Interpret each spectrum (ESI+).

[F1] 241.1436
{"mz": [109.0648, 111.0805, 121.1011, 123.0803, 149.0961, 167.0701, 183.1015, 185.0807, 200.2371, 223.1328], "intensity": [6, 3, 5, 12, 4, 4, 11, 100, 4, 3], "label": ["C7H9O+", "", "C9H13+", "", "C10H13O+ loss of C3H8O3", "C9H11O3+ loss of C4H10O", "C10H15O3+ loss of C3H6O", "C9H13O4+ loss of C4H8", "", ""]}
What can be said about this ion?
Likely formula C13H20O4 ([M+H]+, ion C13H21O4+). Retention 463 s.

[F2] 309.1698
{"mz": [123.0804, 165.0911, 175.0752, 193.1225, 207.1015, 231.1381, 235.0965, 245.1535, 291.1591, 309.1689], "intensity": [20, 21, 24, 20, 30, 24, 27, 21, 42, 100], "label": ["", "C10H13O2+", "C11H11O2+", "C12H17O2+", "C12H15O3+", "C15H19O2+ loss of C2H6O3", "C13H15O4+ loss of C4H10O", "C16H21O2+ loss of CH2O2 + H2O", "C17H23O4+ loss of H2O", "precursor"]}
Identity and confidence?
Composition C17H25O5+; not identified further. Retention 465 s.

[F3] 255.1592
{"mz": [93.0699, 95.0855, 107.0855, 109.1012, 111.0804, 121.1011, 139.0753, 153.0910, 191.1430, 209.1536], "intensity": [26, 25, 18, 12, 19, 11, 100, 26, 16, 83], "label": ["C7H9+", "C7H11+", "C8H11+", "C8H13+", "C7H11O+", "C9H13+", "C8H11O2+", "C9H13O2+", "C13H19O+ loss of CH2O2 + H2O", "C13H21O2+ loss of CH2O2"]}
What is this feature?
Composition C14H23O4+; not identified further. Retention 466 s.

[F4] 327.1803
{"mz": [165.0910, 179.0338, 197.0444, 207.1016, 215.0550, 225.1121, 235.0966, 271.1176, 309.1697, 327.1805], "intensity": [100, 38, 56, 55, 73, 67, 46, 46, 88, 58], "label": ["C10H13O2+", "C9H7O4+", "C9H9O5+", "C12H15O3+", "C9H11O6+", "C12H17O4+", "", "C13H19O6+ loss of C4H8", "C17H25O5+ loss of H2O", "precursor"]}
What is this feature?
Composition C17H27O6+; not identified further. Retention 467 s.

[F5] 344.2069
{"mz": [99.0804, 165.0911, 179.1064, 207.1016, 211.0966, 225.1123, 253.1071, 303.1199, 309.1702, 327.1805], "intensity": [40, 100, 30, 75, 42, 87, 27, 19, 89, 28], "label": ["C6H11O+", "C10H13O2+", "C11H15O2+", "", "C11H15O4+", "C12H17O4+", "", "", "C17H25O5+ loss of H2O + NH3", "C17H27O6+ loss of NH3"]}
Best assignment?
Likely formula C17H26O6 ([M+NH4]+, ion C17H30NO6+). Retention 467 s.

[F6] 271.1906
{"mz": [107.0855, 109.1012, 115.0753, 139.0752, 149.1325, 189.1637, 197.0808, 217.1587, 235.1693, 253.1799], "intensity": [21, 77, 20, 20, 100, 35, 39, 31, 21, 21], "label": ["C8H11+", "C8H13+", "C6H11O2+", "C8H11O2+", "C11H17+", "C14H21+ loss of CH6O4", "", "C15H21O+ loss of 3 H2O", "C15H23O2+ loss of 2 H2O", "C15H25O3+ loss of H2O"]}
Identity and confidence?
Composition C15H27O4+; not identified further. Retention 467 s.

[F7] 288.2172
{"mz": [109.1012, 139.0753, 149.1326, 189.1638, 197.1171, 217.1587, 235.1692, 253.1436, 253.1801, 271.1902], "intensity": [67, 39, 100, 40, 26, 46, 49, 77, 76, 37], "label": ["C8H13+", "C8H11O2+", "C11H17+", "C14H21+ loss of CH9NO4", "", "C15H21O+ loss of H9NO3", "C15H23O2+ loss of 2 H2O + NH3", "", "C15H25O3+ loss of H2O + NH3", "C15H27O4+ loss of NH3"]}
Which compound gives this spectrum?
Likely formula C15H26O4 ([M+NH4]+, ion C15H30NO4+). Retention 468 s.

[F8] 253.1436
{"mz": [107.0856, 121.1011, 123.0804, 147.1169, 175.1118, 197.0809, 207.1017, 207.1380, 235.1333, 253.1434], "intensity": [32, 25, 59, 25, 31, 43, 32, 81, 32, 100], "label": ["C8H11+", "C9H13+", "", "C11H15+", "C12H15O+ loss of C2H6O3", "C10H13O4+ loss of C4H8", "C12H15O3+ loss of C2H6O", "C13H19O2+ loss of CH2O2", "C14H19O3+ loss of H2O", "precursor"]}
Identity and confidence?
Composition C14H21O4+; not identified further. Retention 469 s.

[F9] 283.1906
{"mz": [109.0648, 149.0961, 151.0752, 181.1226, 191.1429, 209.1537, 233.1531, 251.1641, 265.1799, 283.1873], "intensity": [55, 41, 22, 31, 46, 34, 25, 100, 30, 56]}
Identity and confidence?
No confident match or formula. Retention 470 s.

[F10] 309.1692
{"mz": [165.0910, 175.0755, 179.1066, 193.1219, 207.1016, 235.0965, 235.1304, 253.1065, 291.1588, 309.1678], "intensity": [14, 15, 24, 20, 57, 22, 20, 14, 30, 100], "label": ["C10H13O2+", "C11H11O2+", "C11H15O2+", "C12H17O2+", "C12H15O3+", "C13H15O4+ loss of C4H10O", "", "C13H17O5+ loss of C4H8", "C17H23O4+ loss of H2O", "precursor"]}
What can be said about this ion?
Composition C17H25O5+; not identified further. Retention 472 s.

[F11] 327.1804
{"mz": [119.0855, 137.0960, 151.0390, 169.0495, 179.1066, 207.1016, 209.1536, 211.1327, 225.1121, 309.1698], "intensity": [12, 11, 40, 13, 47, 100, 18, 12, 18, 9], "label": ["C9H11+", "C9H13O+", "C8H7O3+", "C8H9O4+", "C11H15O2+", "C12H15O3+", "C13H21O2+", "C12H19O3+", "C12H17O4+", "C17H25O5+ loss of H2O"]}
What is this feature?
Composition C17H27O6+; not identified further. Retention 473 s.

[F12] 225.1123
{"mz": [119.0855, 133.1010, 137.0961, 151.0390, 151.1116, 169.0495, 179.1066, 207.1016, 207.1369, 225.1124], "intensity": [20, 6, 13, 84, 9, 18, 60, 100, 19, 15], "label": ["C9H11+", "C10H13+ loss of C2H4O4", "C9H13O+ loss of C3H4O3", "C8H7O3+ loss of C4H10O", "C10H15O+ loss of C2H2O3", "C8H9O4+ loss of C4H8", "C11H15O2+ loss of CH2O2", "C12H15O3+ loss of H2O", "", "precursor"]}
Annotation?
Composition C12H17O4+; not identified further. Possibly an in-source product of F11. Retention 473 s.

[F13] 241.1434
{"mz": [95.0854, 109.0647, 111.0803, 123.0803, 135.1167, 177.1272, 179.1429, 195.1377, 223.1327, 241.1432], "intensity": [28, 42, 19, 34, 100, 52, 55, 42, 40, 26], "label": ["C7H11+", "C7H9O+", "C7H11O+", "", "C10H15+", "C12H17O+ loss of CH2O2 + H2O", "C12H19O+ loss of CH2O3", "C12H19O2+ loss of CH2O2", "C13H19O3+ loss of H2O", "precursor"]}
Identity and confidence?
Composition C13H21O4+; not identified further. Retention 476 s.

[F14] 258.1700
{"mz": [95.0855, 109.0647, 123.0803, 135.1167, 137.0959, 177.1272, 179.1429, 195.1377, 223.1328, 241.1432], "intensity": [8, 15, 11, 31, 8, 21, 36, 23, 47, 100], "label": ["C7H11+", "C7H9O+", "", "C10H15+", "C9H13O+", "C12H17O+ loss of CH7NO3", "C12H19O+ loss of CH5NO3", "C12H19O2+ loss of CH5NO2", "C13H19O3+ loss of H2O + NH3", "C13H21O4+ loss of NH3"]}
Best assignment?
Composition C13H24NO4+; not identified further. Retention 477 s.

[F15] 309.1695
{"mz": [97.0648, 179.1067, 189.0909, 207.1015, 235.0965, 245.1534, 253.1071, 263.1641, 291.1591, 309.1689], "intensity": [100, 32, 21, 60, 24, 22, 25, 55, 36, 41], "label": ["C6H9O+", "C11H15O2+", "C12H13O2+", "C12H15O3+", "C13H15O4+ loss of C4H10O", "C16H21O2+ loss of CH2O2 + H2O", "C13H17O5+ loss of C4H8", "C16H23O3+ loss of CH2O2", "C17H23O4+ loss of H2O", "precursor"]}
Best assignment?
Composition C17H25O5+; not identified further. Retention 478 s.

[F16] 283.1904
{"mz": [127.0753, 136.1202, 180.1462, 181.0860, 209.1172, 224.1362, 227.0910, 242.1468, 265.1797, 283.1900], "intensity": [13, 7, 8, 8, 100, 8, 7, 16, 65, 13], "label": ["C7H11O2+", "", "", "C10H13O3+", "C12H17O3+ loss of C4H10O", "", "", "", "C16H25O3+ loss of H2O", "precursor"]}
Identity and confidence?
Likely formula C16H26O4 ([M+H]+, ion C16H27O4+). Retention 480 s.

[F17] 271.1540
{"mz": [95.0855, 121.1011, 123.1167, 163.1481, 167.1066, 189.1272, 207.1379, 217.1226, 235.1329, 253.1433], "intensity": [6, 8, 6, 7, 10, 29, 8, 8, 100, 38], "label": ["C7H11+", "C9H13+", "C9H15+", "C12H19+", "C10H15O2+", "C13H17O+ loss of CH6O4", "C13H19O2+ loss of CH2O2 + H2O", "C14H17O2+ loss of 3 H2O", "C14H19O3+ loss of 2 H2O", "C14H21O4+ loss of H2O"]}
Which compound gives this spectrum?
Composition C14H23O5+; not identified further. Retention 480 s.

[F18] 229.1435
{"mz": [85.0649, 95.0856, 99.0440, 113.0596, 125.0597, 131.0702, 155.0703, 175.1478, 211.1328, 229.1432], "intensity": [31, 6, 15, 16, 22, 26, 100, 7, 47, 41], "label": ["C5H9O+", "C7H11+", "C5H7O2+", "C6H9O2+", "C7H9O2+", "C6H11O3+ loss of C6H10O", "C8H11O3+ loss of C4H10O", "", "C12H19O3+ loss of H2O", "precursor"]}
What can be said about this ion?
Likely formula C12H20O4 ([M+H]+, ion C12H21O4+). Retention 481 s.

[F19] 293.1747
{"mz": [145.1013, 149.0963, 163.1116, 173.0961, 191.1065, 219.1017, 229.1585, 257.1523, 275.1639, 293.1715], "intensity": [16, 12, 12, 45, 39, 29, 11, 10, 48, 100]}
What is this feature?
Not annotated. Retention 482 s.

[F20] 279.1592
{"mz": [115.0753, 123.0802, 135.0804, 149.0233, 165.0910, 205.1222, 223.0964, 237.1486, 261.1484, 279.1581], "intensity": [17, 9, 11, 54, 34, 22, 15, 100, 11, 51], "label": ["C6H11O2+", "", "C9H11O+", "C8H5O3+", "C10H13O2+", "C13H17O2+ loss of C3H6O2", "C12H15O4+ loss of C4H8", "C14H21O3+ loss of C2H2O", "C16H21O3+ loss of H2O", "precursor"]}
Which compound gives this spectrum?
Likely formula C16H22O4 ([M+H]+, ion C16H23O4+). Retention 482 s.
Possible structures for C16H22O4 [M+H]+ (probability): COC1(C)CCc2c(C)c(OC(C)=O)c(C)c(C)c2O1, p=0.19; COC(=O)CC1(C)CCc2c(C)c(O)c(C)c(C)c2O1, p=0.10; CC(=O)Oc1c(C)c(C)c2c(c1C)CCC(C)(CO)O2, p=0.08; alpha-Cehc, Cc1c(C)c2c(c(C)c1O)CCC(C)(CCC(=O)O)O2, p=0.07; other, p=0.56

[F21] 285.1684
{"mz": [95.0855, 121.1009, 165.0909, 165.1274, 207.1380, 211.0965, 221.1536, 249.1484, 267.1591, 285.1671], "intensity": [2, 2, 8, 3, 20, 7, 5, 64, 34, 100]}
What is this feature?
Unknown. Retention 483 s.

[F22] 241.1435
{"mz": [83.0856, 93.0699, 107.0855, 111.0804, 139.0753, 149.1325, 177.1273, 195.1378, 223.1329, 241.1432], "intensity": [3, 3, 4, 36, 100, 3, 3, 43, 3, 4], "label": ["", "", "C8H11+", "C7H11O+", "C8H11O2+", "", "", "C12H19O2+ loss of CH2O2", "", "precursor"]}
Which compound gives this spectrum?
Composition C13H21O4+; not identified further. Retention 484 s.

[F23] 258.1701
{"mz": [83.0856, 95.0854, 107.0855, 111.0803, 139.0752, 149.1326, 195.1378, 223.1328, 240.1956, 241.1433], "intensity": [2, 2, 3, 19, 100, 2, 100, 21, 9, 64], "label": ["", "", "", "C7H11O+", "C8H11O2+", "", "C12H19O2+ loss of CH5NO2", "C13H19O3+ loss of H2O + NH3", "", "C13H21O4+ loss of NH3"]}
Annotation?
Composition C13H24NO4+; not identified further. Retention 485 s.

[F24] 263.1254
{"mz": [121.1013, 157.1223, 161.0960, 202.0750, 207.1380, 211.0809, 217.1227, 245.1167, 245.1540, 263.1255], "intensity": [3, 15, 2, 2, 2, 3, 3, 2, 2, 100], "label": ["C9H13+", "C9H17O2+", "C11H13O+", "", "", "", "", "", "", "precursor"]}
Annotation?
Composition C13H20NaO4+; not identified further. This ion alone may not settle the call. Retention 486 s.

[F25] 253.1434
{"mz": [99.0804, 109.0648, 127.0753, 169.0858, 179.0701, 197.0806, 207.1378, 235.0966, 235.1325, 253.1433], "intensity": [15, 9, 8, 8, 16, 49, 65, 12, 9, 100], "label": ["C6H11O+", "C7H9O+", "C7H11O2+", "C9H13O3+ loss of C5H8O", "C10H11O3+ loss of C4H10O", "C10H13O4+ loss of C4H8", "C13H19O2+ loss of CH2O2", "", "C14H19O3+ loss of H2O", "precursor"]}
Annotation?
Likely formula C14H20O4 ([M+H]+, ion C14H21O4+). Retention 487 s.

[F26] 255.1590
{"mz": [97.0282, 125.0958, 135.0801, 153.0907, 163.0751, 181.0855, 199.0960, 209.1532, 237.1481, 255.1586], "intensity": [4, 5, 4, 7, 3, 61, 100, 14, 13, 61], "label": ["C5H5O2+", "C8H13O+", "", "C9H13O2+", "", "C10H13O3+ loss of C4H10O", "C10H15O4+ loss of C4H8", "C13H21O2+ loss of CH2O2", "C14H21O3+ loss of H2O", "precursor"]}
Identity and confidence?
Composition C14H23O4+; not identified further. Retention 488 s.

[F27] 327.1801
{"mz": [153.0909, 195.1013, 207.1015, 209.1534, 213.1119, 225.1119, 235.0963, 253.1068, 281.1744, 309.1694], "intensity": [8, 39, 8, 100, 17, 14, 9, 8, 6, 5], "label": ["C9H13O2+", "C11H15O3+", "C12H15O3+", "C13H21O2+", "C11H17O4+", "C12H17O4+", "", "C13H17O5+ loss of C4H10O", "C16H25O4+ loss of CH2O2", "C17H25O5+ loss of H2O"]}
Which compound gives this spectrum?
Likely formula C17H26O6 ([M+H]+, ion C17H27O6+). Retention 489 s.

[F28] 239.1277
{"mz": [123.0439, 137.0596, 165.0545, 179.1065, 183.0650, 193.1221, 221.1171, 239.1275], "intensity": [22, 17, 100, 45, 36, 6, 9, 5], "label": ["C7H7O2+", "C8H9O2+", "C9H9O3+ loss of C4H10O", "C11H15O2+ loss of C2H4O2", "C9H11O4+ loss of C4H8", "C12H17O2+ loss of CH2O2", "C13H17O3+ loss of H2O", "precursor"]}
What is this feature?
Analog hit: 1-[3-hydroxy-2-(2-hydroxypropan-2-yl)-2,3-dihydro-1-benzofuran-5-yl]ethanone | CC(=O)c1ccc2c(c1)C(O)C(C(C)(C)O)O2 | [M+H]+ | delta +2.0157 | +H2. Formula C13H18O4, [M+H]+. The formula is firmer than the structure. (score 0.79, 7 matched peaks). Retention 490 s.

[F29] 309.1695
{"mz": [123.0803, 165.0910, 189.0908, 207.1014, 225.1120, 245.1534, 263.1641, 273.1483, 291.1589, 309.1689], "intensity": [3, 4, 11, 8, 4, 38, 7, 74, 100, 27], "label": ["", "", "C12H13O2+", "C12H15O3+", "", "C16H21O2+ loss of CH2O2 + H2O", "C16H23O3+ loss of CH2O2", "C17H21O3+ loss of 2 H2O", "C17H23O4+ loss of H2O", "precursor"]}
What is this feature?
Composition C17H25O5+; not identified further. Retention 493 s.

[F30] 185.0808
{"mz": [84.9598, 93.0699, 95.0854, 105.0698, 121.0647, 123.0803, 125.0596, 149.0596, 167.0702, 185.0807], "intensity": [5, 11, 3, 3, 20, 22, 3, 11, 100, 27], "label": ["", "C7H9+ loss of C2H4O4", "", "", "C8H9O+ loss of CH2O2 + H2O", "", "", "C9H9O2+ loss of 2 H2O", "C9H11O3+ loss of H2O", "precursor"]}
What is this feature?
Composition C9H13O4+; not identified further. Retention 493 s.

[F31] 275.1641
{"mz": [95.0856, 123.0804, 137.0961, 153.0911, 165.0910, 215.1428, 229.1584, 233.1536, 257.1540, 275.1637], "intensity": [7, 14, 13, 7, 31, 7, 8, 49, 7, 100], "label": ["C7H11+", "", "C9H13O+", "C9H13O2+", "C10H13O2+", "C15H19O+ loss of C2H4O2", "C16H21O+ loss of CH2O2", "C15H21O2+ loss of C2H2O", "C17H21O2+ loss of H2O", "precursor"]}
Which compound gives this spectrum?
Composition C17H23O3+; not identified further. Retention 493 s.

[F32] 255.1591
{"mz": [97.0284, 125.0961, 135.0803, 139.0752, 153.0909, 181.0858, 199.0963, 209.1534, 237.1485, 255.1590], "intensity": [4, 5, 4, 5, 7, 58, 100, 17, 16, 66], "label": ["C5H5O2+", "C8H13O+", "C9H11O+", "C8H11O2+", "C9H13O2+", "C10H13O3+ loss of C4H10O", "C10H15O4+ loss of C4H8", "C13H21O2+ loss of CH2O2", "C14H21O3+ loss of H2O", "precursor"]}
What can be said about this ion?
Composition C14H23O4+; not identified further. Retention 494 s.

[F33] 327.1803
{"mz": [165.0910, 207.1014, 211.1326, 225.1120, 235.0963, 253.1070, 263.1640, 271.1178, 281.1745, 309.1695], "intensity": [42, 77, 24, 56, 80, 100, 44, 31, 27, 39], "label": ["C10H13O2+", "C12H15O3+", "C12H19O3+", "C12H17O4+", "", "C13H17O5+ loss of C4H10O", "C16H23O3+ loss of CH2O2 + H2O", "C13H19O6+ loss of C4H8", "C16H25O4+ loss of CH2O2", "C17H25O5+ loss of H2O"]}
Annotation?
Composition C17H27O6+; not identified further. Retention 495 s.

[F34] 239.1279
{"mz": [113.0596, 123.0803, 163.1116, 165.0546, 179.1067, 183.0654, 183.1014, 221.1177, 221.1533, 239.1275], "intensity": [26, 79, 26, 100, 56, 34, 48, 27, 44, 39], "label": ["C6H9O2+", "", "C11H15O+ loss of C2H4O3", "C9H9O3+ loss of C4H10O", "C11H15O2+ loss of C2H4O2", "C9H11O4+ loss of C4H8", "C10H15O3+ loss of C3H4O", "C13H17O3+ loss of H2O", "", "precursor"]}
Identity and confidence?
Composition C13H19O4+; not identified further. Retention 496 s.

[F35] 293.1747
{"mz": [83.0493, 165.0909, 209.1173, 219.1019, 235.1328, 247.1690, 265.1800, 275.1279, 275.1640, 293.1739], "intensity": [10, 16, 20, 12, 54, 13, 14, 11, 21, 100], "label": ["C5H7O+", "C10H13O2+", "C12H17O3+ loss of C5H8O", "C13H15O3+ loss of C4H10O", "C14H19O3+ loss of C3H6O", "C16H23O2+ loss of CH2O2", "C16H25O3+ loss of CO", "", "C17H23O3+ loss of H2O", "precursor"]}
Which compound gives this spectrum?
Composition C17H25O4+; not identified further. Retention 498 s.

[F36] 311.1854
{"mz": [153.0545, 167.1066, 181.0493, 191.1065, 209.1172, 237.1121, 247.1694, 265.1797, 293.1745, 311.1852], "intensity": [9, 9, 9, 11, 19, 12, 10, 100, 34, 13], "label": ["C8H9O3+", "C10H15O2+", "C9H9O4+", "C12H15O2+", "C12H17O3+", "C13H17O4+ loss of C4H10O", "C16H23O2+ loss of CH2O2 + H2O", "C16H25O3+ loss of CH2O2", "C17H25O4+ loss of H2O", "precursor"]}
Which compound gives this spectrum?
Composition C17H27O5+; not identified further. Retention 499 s.

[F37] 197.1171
{"mz": [81.0336, 83.0492, 111.0439, 123.1167, 137.0960, 141.0545, 151.1116, 169.1222, 179.1065, 197.1168], "intensity": [72, 40, 49, 34, 48, 84, 51, 100, 48, 29], "label": ["C5H5O+", "C5H7O+", "C6H7O2+ loss of C5H10O", "C9H15+ loss of C2H2O3", "C9H13O+ loss of C2H4O2", "C7H9O3+ loss of C4H8", "C10H15O+ loss of CH2O2", "C10H17O2+ loss of CO", "C11H15O2+ loss of H2O", "precursor"]}
Identity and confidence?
Composition C11H17O3+; not identified further. Retention 500 s.

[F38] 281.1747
{"mz": [101.0232, 125.0960, 137.0960, 179.1065, 181.1585, 197.1172, 207.1015, 221.1535, 263.1640, 281.1747], "intensity": [27, 21, 64, 100, 53, 18, 85, 64, 75, 35], "label": ["C4H5O3+", "C8H13O+", "C9H13O+", "C11H15O2+", "C12H21O+", "C11H17O3+ loss of C5H8O", "C12H15O3+ loss of C4H10O", "C14H21O2+ loss of C2H4O2", "C16H23O3+ loss of H2O", "precursor"]}
Annotation?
Composition C16H25O4+; not identified further. Retention 501 s.

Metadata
MS platform: Q Exactive
Run type: blank
Project: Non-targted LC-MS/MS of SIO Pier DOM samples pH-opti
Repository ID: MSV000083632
